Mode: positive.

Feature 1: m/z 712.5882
(121.1006 0.013)
(171.1152 0.013)
(173.1328 0.013)
(215.1773 0.017)
(241.1933 0.026) = C18H25+
(255.2102 0.012)
(265.2506 0.018)
(321.2540 0.052)
(339.2872 0.540) = C21H39O3+
(389.3051 0.020)
(391.3206 0.014)
(413.3026 0.187) = C27H41O3+
(573.4438 0.013)
(677.5452 0.569) = C45H73O4+ (H2O + NH3 lost)
(695.5580 0.577) = C45H75O5+ (NH3 lost)
(712.5853 1.000) = precursor
Annotation: [M+NH4]+ of DG 18:1_24:6, C45H74O5 (rule-based lipid annotation). RT = 473 s

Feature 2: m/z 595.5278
(239.2361 0.033)
(257.2480 0.021)
(264.2689 0.035)
(265.2586 0.080)
(313.2741 0.646) = C19H37O3+
(339.2900 0.553) = C21H39O3+
(577.5203 1.000) = C37H69O4+ (H2O lost)
(595.5308 0.444) = precursor
Annotation: Best ion formula, uncertain: C37H71O5+. RT = 475 s

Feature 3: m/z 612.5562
(135.1169 0.021)
(239.2364 0.055) = C16H31O+
(247.2419 0.030)
(257.2470 0.040) = C16H33O2+
(265.2522 0.067) = C18H33O+
(285.2424 0.030)
(313.2726 0.718) = C19H37O3+
(339.2880 0.759) = C21H39O3+
(367.3208 0.034)
(575.6805 0.025)
(577.5171 1.000) = C37H69O4+ (H2O + NH3 lost)
(579.0965 0.045)
(595.5285 0.138) = C37H71O5+ (NH3 lost)
(612.5551 0.124) = precursor
Annotation: Level 3: DG 16:0_18:1 | C37H70O5 | [M+NH4]+. RT = 475 s

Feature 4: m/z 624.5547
(299.2587 0.044) = C18H35O3+
(313.2735 0.151) = C19H37O3+
(325.2733 0.253) = C20H37O3+
(327.2875 0.151) = C20H39O3+
(337.2734 0.052) = C21H37O3+
(339.2899 0.437) = C21H39O3+
(351.2896 0.047) = C22H39O3+
(353.3018 0.030)
(589.5199 1.000) = C38H69O4+ (H2O + NH3 lost)
(607.5268 0.071) = C38H71O5+ (NH3 lost)
(624.5583 0.516)
Annotation: diacylglycerol; DG 35:2; C38H70O5; [M+NH4]+. RT = 476 s

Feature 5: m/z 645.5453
(121.1005 0.006)
(135.1167 0.007)
(205.1931 0.009)
(261.2564 0.011) = C19H33+
(271.2409 0.028) = C20H31+
(289.2508 0.076) = C20H33O+
(315.2673 0.006)
(339.2895 0.228) = C21H39O3+
(363.2895 0.034) = C23H39O3+
(365.3021 0.007)
(391.3201 0.006)
(535.4922 0.007)
(553.4983 0.042) = C38H65O2+ (C3H8O3 lost)
(561.4888 0.008)
(571.5039 0.008)
(627.5350 0.200) = C41H71O4+ (H2O lost)
(628.5352 0.009)
(645.5444 1.000) = precursor
Annotation: C41H73O5+; most likely C41H72O5 as [M+H]+. No structure assigned. Estimated probability 1.00. RT = 476 s

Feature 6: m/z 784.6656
(184.0730 0.088)
(236.2363 0.089) = C16H30N+
(264.2686 0.157) = C18H34N+
(574.5916 0.024)
(586.5915 0.115) = C40H76NO+ (C6H14O7 lost)
(588.6061 0.029)
(604.6026 0.470) = C40H78NO2+ (C6H12O6 lost)
(622.6126 0.067) = C40H80NO3+ (C6H10O5 lost)
(766.6569 1.000) = C46H88NO7+ (H2O lost)
(784.6588 0.495) = precursor
Annotation: C46H90NO8+; most likely C46H89NO8 as [M+H]+. No structure assigned. Estimated probability 1.00. RT = 476 s

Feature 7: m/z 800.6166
(184.0728 0.482) = C5H15NO4P+
(504.3468 0.020)
(659.5980 1.000) = C43H79O4+ (C2H8NO4P lost)
Annotation: Composition C45H87NO8P+; not identified further. Estimated probability 0.96. RT = 477 s

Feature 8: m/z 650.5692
(277.2524 0.022)
(299.2589 0.032)
(313.2735 0.069) = C19H37O3+
(325.2735 0.106) = C20H37O3+
(327.2894 0.117) = C20H39O3+
(339.2897 0.505) = C21H39O3+
(351.2896 0.274) = C22H39O3+
(353.3034 0.031)
(363.2888 0.032)
(365.3044 0.088) = C23H41O3+
(377.3077 0.053)
(391.3185 0.022)
(615.5354 1.000) = C40H71O4+ (H2O + NH3 lost)
(633.5455 0.259) = C40H73O5+ (NH3 lost)
(650.5721 0.678) = precursor
Annotation: Head-group and chain ions give diacylglycerol: DG 18:1_19:2, C40H72O5, [M+NH4]+. RT = 478 s

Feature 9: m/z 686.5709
(227.1793 0.021)
(293.2263 0.077) = C22H29+
(311.2371 0.128) = C22H31O+
(339.2897 0.024)
(341.3052 1.000) = C21H41O3+
(385.2736 0.201) = C25H37O3+
(651.5348 0.148) = C43H71O4+ (H2O + NH3 lost)
(669.5449 0.249) = C43H73O5+ (NH3 lost)
(686.5712 0.620) = precursor
Annotation: Head-group and chain ions give diacylglycerol: DG 18:0_22:6, C43H72O5, [M+NH4]+. RT = 479 s

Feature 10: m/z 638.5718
(135.1163 0.041) = C10H15+
(247.2410 0.069) = C18H31+
(265.2517 0.130) = C18H33O+
(338.2157 0.061)
(339.2882 0.888) = C21H39O3+
(340.0594 0.062)
(340.0756 0.089)
(340.3509 0.124)
(340.7751 0.070)
(340.9290 0.093)
(367.3208 0.040) = C23H43O3+
(603.5316 1.000) = C39H71O4+ (H2O + NH3 lost)
(604.5643 0.047)
(604.9519 0.052)
(605.1456 0.076)
(605.5139 0.182)
(621.5426 0.232) = C39H73O5+ (NH3 lost)
(638.5693 0.135) = precursor
Annotation: Lipid: DG 18:1_18:1 (C39H72O5, [M+NH4]+). RT = 481 s

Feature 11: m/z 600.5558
(299.2570 0.031)
(313.2738 0.525) = C19H37O3+
(327.2894 0.534) = C20H39O3+
(341.3042 0.037)
(565.5193 1.000) = C36H69O4+ (H2O + NH3 lost)
(583.5303 0.072) = C36H71O5+ (NH3 lost)
(600.5563 0.319) = precursor
Annotation: diacylglycerol; DG 16:0_17:0; C36H70O5; [M+NH4]+. Branching and the place of the chain on the backbone are not determined. RT = 483 s

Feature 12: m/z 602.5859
(224.2372 0.034) = C15H30N+
(236.2370 0.384) = C16H30N+
(254.2475 0.057) = C16H32NO+
(262.2525 0.053) = C18H32N+
(264.2691 0.023) = C18H34N+
(313.2739 0.016)
(314.2761 0.031)
(315.2802 0.020)
(327.2899 0.014)
(328.2924 0.028)
(329.2949 0.020)
(567.5234 0.126)
(572.5774 0.028) = C39H74NO+ (CH2O lost)
(584.5759 0.101) = C40H74NO+ (H2O lost)
(585.5362 0.010)
(602.5866 1.000) = precursor
Annotation: Composition C40H76NO2+; not identified further. Estimated probability 0.99. RT = 483 s

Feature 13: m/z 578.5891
(81.0743 0.012)
(123.1205 0.012)
(266.2485 0.019) = C17H32NO+
(266.2840 0.207) = C18H36N+
(268.3057 0.012)
(279.2292 0.013)
(284.2946 0.032) = C18H38NO+
(294.3342 0.014)
(312.3284 0.104)
(313.2648 0.013)
(560.5793 0.329) = C38H74NO+ (H2O lost)
(576.6878 0.021)
(578.5844 1.000) = precursor
Annotation: Composition C38H76NO2+; not identified further. Estimated probability 1.00. RT = 488 s.
Ranked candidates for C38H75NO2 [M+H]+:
N-[(E,2S,3R)-3-hydroxyoctadec-4-en-2-yl]icosanamide, CCCCCCCCCCCCCC=CC(O)C(C)NC(=O)CCCCCCCCCCCCCCCCCCC 0.30
N-[(E,2R)-1-hydroxyoctadec-4-en-2-yl]icosanamide, CCCCCCCCCCCCCC=CCC(CO)NC(=O)CCCCCCCCCCCCCCCCCCC 0.05
not listed 0.65

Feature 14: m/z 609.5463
(279.2908 0.047)
(299.2606 0.022)
(313.2713 0.027)
(327.2894 0.444) = C20H39O3+
(339.2900 0.400) = C21H39O3+
(573.5762 0.048)
(591.5330 1.000) = C38H71O4+ (H2O lost)
(591.5872 0.196)
(592.5766 0.057)
(609.5438 0.643) = precursor
Annotation: C38H73O5+; most likely C38H72O5 as [M+H]+. No structure assigned. Estimated probability 1.00. RT = 488 s

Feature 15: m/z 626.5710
(313.2750 0.027)
(327.2894 0.607) = C20H39O3+
(339.2896 0.587) = C21H39O3+
(353.3036 0.025)
(591.5338 1.000) = C38H71O4+ (H2O + NH3 lost)
(609.5459 0.100) = C38H73O5+ (NH3 lost)
(626.5710 0.259) = precursor
Annotation: diacylglycerol; DG 17:0_18:1; C38H72O5; [M+NH4]+. RT = 488 s

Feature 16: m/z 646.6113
(250.2524 0.028)
(262.2531 0.362) = C18H32N+
(264.2681 0.043) = C18H34N+
(280.2635 0.054) = C18H34NO+
(598.5924 0.023)
(610.5905 0.121) = C42H76NO+ (2 H2O lost)
(628.6022 1.000) = C42H78NO2+ (H2O lost)
(646.6121 0.322) = precursor
Annotation: C42H80NO3+; most likely C42H79NO3 as [M+H]+. No structure assigned. Estimated probability 0.99. RT = 488 s

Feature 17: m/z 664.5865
(265.2533 0.024)
(273.2581 0.027)
(291.2684 0.049) = C20H35O+
(311.2576 0.023)
(337.2749 0.029)
(339.2893 0.718) = C21H39O3+
(365.3051 0.651) = C23H41O3+
(367.3205 0.043) = C23H43O3+
(393.3362 0.020)
(629.5494 1.000) = C41H73O4+ (H2O + NH3 lost)
(647.5608 0.309) = C41H75O5+ (NH3 lost)
(664.5869 0.272) = precursor
Annotation: Lipid: DG 18:1_20:2 (C41H74O5, [M+NH4]+). RT = 488 s

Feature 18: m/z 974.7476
(264.2681 0.119) = C18H34N+
(614.6248 0.118) = C42H80NO+
(632.6323 0.773) = C42H82NO2+
(650.6439 0.136) = C42H84NO3+
(794.6929 0.057)
(892.6678 0.032)
(892.6971 0.026)
(956.7407 0.880) = C54H102NO12+ (H2O lost)
(974.7468 1.000) = precursor
Annotation: C54H104NO13+; most likely C54H103NO13 as [M+H]+. No structure assigned. Likely class: Sphingolipids. Estimated probability 1.00. RT = 490 s

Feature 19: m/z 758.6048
(184.0734 0.052) = C5H15NO4P+
(311.2570 0.031) = C19H35O3+
(322.3477 0.009)
(335.3317 0.012) = C23H43O+
(339.2899 0.251) = C21H39O3+
(420.3232 0.154) = C22H47NO4P+
(448.3552 0.023) = C24H51NO4P+
(462.2999 0.016) = C23H45NO6P+
(494.3618 0.005)
(617.5893 0.088) = C41H77O3+ (C2H8NO4P lost)
(740.5884 0.009)
(758.5992 1.000) = precursor
Annotation: Composition C43H85NO7P+; not identified further. Likely class: Glycerophospholipids. Estimated probability 0.99. RT = 491 s

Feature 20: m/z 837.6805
(654.6171 0.121)
(778.6088 0.233) = C44H86NNaO6P+ (C3H9N lost)
(835.0103 0.007)
(837.6821 1.000) = precursor
Annotation: [M+Na]+ of SM 42:1;O2, C47H95N2O6P. Estimated probability 0.94. RT = 492 s

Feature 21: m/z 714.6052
(243.2096 0.017)
(257.2257 0.013)
(323.2735 0.032) = C24H35+
(337.2837 0.012)
(339.2885 0.226) = C21H39O3+
(341.2875 0.080)
(363.2914 0.037)
(391.3198 0.143) = C25H43O3+
(393.3384 0.029)
(415.3230 0.076) = C27H43O3+
(632.5271 0.023)
(679.5638 0.500) = C45H75O4+ (H2O + NH3 lost)
(697.5732 0.606) = C45H77O5+ (NH3 lost)
(714.6022 1.000) = precursor
Annotation: DG 42:6, C45H76O5, [M+NH4]+; diacylglycerol by its class-specific fragments. RT = 494 s

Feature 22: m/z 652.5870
(313.2743 0.021)
(325.2734 0.031)
(327.2893 0.078) = C20H39O3+
(339.2895 0.328) = C21H39O3+
(353.3054 0.298) = C22H41O3+
(365.3025 0.045) = C23H41O3+
(367.3217 0.045) = C23H43O3+
(617.5500 1.000) = C40H73O4+ (H2O + NH3 lost)
(635.5594 0.082) = C40H75O5+ (NH3 lost)
(652.5871 0.327) = precursor
Annotation: Head-group and chain ions give diacylglycerol: DG 18:1_19:1, C40H74O5, [M+NH4]+. Double-bond positions are not determined. RT = 499 s

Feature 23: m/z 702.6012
(311.2681 0.026)
(325.2770 0.043)
(327.2959 0.033)
(329.2850 0.058) = C23H37O+
(339.2885 0.189) = C21H39O3+
(341.2929 0.024)
(365.3051 0.018)
(367.3098 0.018)
(377.3076 0.026)
(379.3215 0.045) = C24H43O3+
(381.3284 0.022)
(403.3224 0.089) = C26H43O3+
(415.3135 0.035)
(417.3380 0.038) = C27H45O3+
(620.5377 0.063) = C42H70NO2+ (C2H10O3 lost)
(667.5714 0.558)
(685.5806 0.572) = C44H77O5+ (NH3 lost)
(702.6036 1.000) = precursor
Annotation: Fragments are those of a diacylglycerol. Mass fits DG 18:1_23:4, C44H76O5, as [M+NH4]+. RT = 499 s

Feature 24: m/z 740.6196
(229.1927 0.015)
(321.2563 0.019) = C24H33+
(339.2887 0.041) = C21H39O3+
(365.2979 0.031)
(367.3203 0.088) = C23H43O3+
(389.2934 0.017)
(413.3061 0.036) = C27H41O3+
(417.3377 0.024) = C27H45O3+
(419.3543 0.034)
(453.3868 0.017)
(467.3706 0.173) = C28H51O5+
(467.4000 0.023)
(551.5027 0.082) = C35H67O4+ (C12H15NO lost)
(599.4888 0.041) = C38H65NO4+•
(599.5138 0.028)
(705.5766 0.311) = C47H77O4+ (H2O + NH3 lost)
(723.5909 0.364) = C47H79O5+ (NH3 lost)
(740.6219 1.000) = precursor
Annotation: Level 3: DG 44:7 | C47H78O5 | [M+NH4]+. RT = 501 s

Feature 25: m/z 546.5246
(250.2522 0.022) = C17H32N+
(252.2682 0.029) = C17H34N+
(262.2532 0.251) = C18H32N+
(264.2686 0.315) = C18H34N+
(280.2618 0.027) = C18H34NO+
(282.2751 0.038)
(291.2365 0.009)
(403.2262 0.008)
(516.5147 0.017) = C35H66NO+ (CH2O lost)
(528.5107 0.072) = C36H66NO+ (H2O lost)
(529.3596 0.015)
(529.3805 0.030)
(544.8252 0.007)
(546.5248 1.000) = precursor
Annotation: Lipid: Cer 36:2;O2 (C36H69NO3, [M+H-H2O]+). RT = 503 s

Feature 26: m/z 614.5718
(313.2737 0.612) = C19H37O3+
(341.3050 0.634) = C21H41O3+
(579.5336 1.000) = C37H71O4+ (H2O + NH3 lost)
(597.5457 0.080) = C37H73O5+ (NH3 lost)
(614.5717 0.249) = precursor
Annotation: Lipid: DG 16:0_18:0 (C37H72O5, [M+NH4]+). Branching and the place of the chain on the backbone are not determined. RT = 503 s

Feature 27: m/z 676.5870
(203.1773 0.020)
(217.1934 0.019) = C16H25+
(283.2415 0.024) = C21H31+
(292.2916 0.015)
(301.2543 0.039) = C21H33O+
(341.3046 0.302) = C21H41O3+
(353.3120 0.039)
(355.3236 0.068) = C25H41N+•
(375.2805 0.020)
(375.2971 0.018)
(641.5485 0.102) = C42H73O4+ (H2O + NH3 lost)
(658.5859 0.027)
(658.6214 0.038)
(658.6518 0.071)
(659.5272 0.012)
(659.5545 0.097)
(669.5412 0.083)
(676.5930 1.000) = precursor
Annotation: Precursor ion composition C42H78NO5+; no structure assigned. RT = 504 s

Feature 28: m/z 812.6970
(184.0729 0.037)
(264.2685 0.217) = C18H34N+
(282.2783 0.023)
(602.6208 0.020)
(614.6210 0.137) = C42H80NO+ (C6H14O7 lost)
(616.6414 0.025)
(627.5334 0.025)
(632.6334 0.480) = C42H82NO2+ (C6H12O6 lost)
(650.6433 0.060) = C42H84NO3+ (C6H10O5 lost)
(794.6862 1.000) = C48H92NO7+ (H2O lost)
(812.6912 0.569) = precursor
Annotation: C48H94NO8+; most likely C48H93NO8 as [M+H]+. No structure assigned. Estimated probability 1.00. RT = 505 s

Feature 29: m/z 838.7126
(184.0726 0.125) = C9H12O4+•
(264.2686 0.113) = C18H34N+
(290.2810 0.053)
(292.2973 0.076)
(310.3074 0.031)
(479.3675 0.030)
(628.6395 0.043) = C43H82NO+
(640.6398 0.141) = C44H82NO+ (C6H14O7 lost)
(653.5406 0.096)
(658.6478 0.414) = C44H84NO2+ (C6H12O6 lost)
(658.7048 0.029)
(676.6445 0.049)
(697.6174 0.059)
(773.5338 0.028)
(778.5936 0.024)
(779.6030 0.036)
(779.6277 0.041)
(820.6999 1.000) = C50H94NO7+ (H2O lost)
Annotation: C50H96NO8+; most likely C50H95NO8 as [M+H]+. No structure assigned. Likely class: Sphingolipids. Estimated probability 0.95. RT = 505 s

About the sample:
Species: Homo sapiens
Sample: genotype: PPP1R3B knockdown (shRNA 2640); material: cultured hepatoma cells; treatment: oleic acid 200 uM; method: positive mode QTOF lipidomics; time: 24 h; medium: delipidated serum DMEM; strain: HuH-7 Lok
Title: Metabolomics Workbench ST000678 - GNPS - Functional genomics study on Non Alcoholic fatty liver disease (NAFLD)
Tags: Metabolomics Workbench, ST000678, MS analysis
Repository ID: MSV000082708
